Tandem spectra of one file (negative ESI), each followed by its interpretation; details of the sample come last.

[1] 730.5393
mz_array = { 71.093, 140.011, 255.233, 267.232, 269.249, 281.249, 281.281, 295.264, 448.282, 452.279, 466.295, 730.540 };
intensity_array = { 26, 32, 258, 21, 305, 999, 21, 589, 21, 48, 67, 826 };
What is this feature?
Fragments are those of a phosphatidylethanolamine. Mass fits PE 35:1, C40H78NO8P, as [M-H]-. Eluted at 17.1 min. Collision energy 21.5.
Fragment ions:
  730.540 = C40H77NO8P- precursor
  466.295 = C22H45NO7P-
  452.279 = C21H43NO7P-
  295.264 = C19H35O2-
  281.249 = C18H33O2-
  269.249 = C17H33O2-
  255.233 = C16H31O2-

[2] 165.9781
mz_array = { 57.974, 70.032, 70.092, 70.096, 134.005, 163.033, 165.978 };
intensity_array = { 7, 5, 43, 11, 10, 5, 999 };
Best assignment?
Unassigned. Eluted at 16.9 min. Collision energy 21.5.

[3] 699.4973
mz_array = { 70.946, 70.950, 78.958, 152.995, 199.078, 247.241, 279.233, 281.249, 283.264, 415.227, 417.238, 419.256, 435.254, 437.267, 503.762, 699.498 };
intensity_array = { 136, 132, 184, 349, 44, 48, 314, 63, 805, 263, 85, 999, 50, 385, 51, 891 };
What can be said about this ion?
Head-group and chain ions give phosphatidic acid: PA 18:0_18:2, C39H73O8P, [M-H]-. Eluted at 16.6 min. Collision energy 21.5.
Fragment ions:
  699.498 = C39H72O8P- precursor
  437.267 = C21H42O7P-
  419.256 = C21H40O6P-
  283.264 = C18H35O2-
  281.249 = C18H33O2-
  279.233 = C18H31O2-

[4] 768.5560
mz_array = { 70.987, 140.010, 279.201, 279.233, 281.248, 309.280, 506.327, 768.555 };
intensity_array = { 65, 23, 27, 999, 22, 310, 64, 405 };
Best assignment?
Ion C43H79NO8P-, likely [M-H]- of C43H80NO8P; structure open. Class: Glycerophospholipids. Eluted at 16.8 min. Collision energy 21.5.
Fragment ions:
  768.555 = C43H79NO8P- precursor
  309.280 = C20H37O2-
  279.233 = C18H31O2-

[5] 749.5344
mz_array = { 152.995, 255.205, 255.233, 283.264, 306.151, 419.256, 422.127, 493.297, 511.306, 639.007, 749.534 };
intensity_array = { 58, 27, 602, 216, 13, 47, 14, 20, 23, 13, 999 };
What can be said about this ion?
[M-H]- of PG 16:0_18:0, C40H79O10P (rule-based lipid annotation). The spectrum gives chain length, not branching or attachment site. Eluted at 16.8 min. Collision energy 21.5.
Fragment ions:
  749.534 = C40H78O10P- precursor
  419.256 = C21H40O6P-
  283.264 = C18H35O2-
  255.233 = C16H31O2-
  152.995 = C3H6O5P-

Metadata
Source: Solanum lycopersicum
Acquired on: Thermo Q Exactive Plus Orbitrap
Method: C30 reversed phase, negative mode
Treatment: hypoxia (48 h waterlogging)
Strain: Moneymaker
Material: roots
Extract: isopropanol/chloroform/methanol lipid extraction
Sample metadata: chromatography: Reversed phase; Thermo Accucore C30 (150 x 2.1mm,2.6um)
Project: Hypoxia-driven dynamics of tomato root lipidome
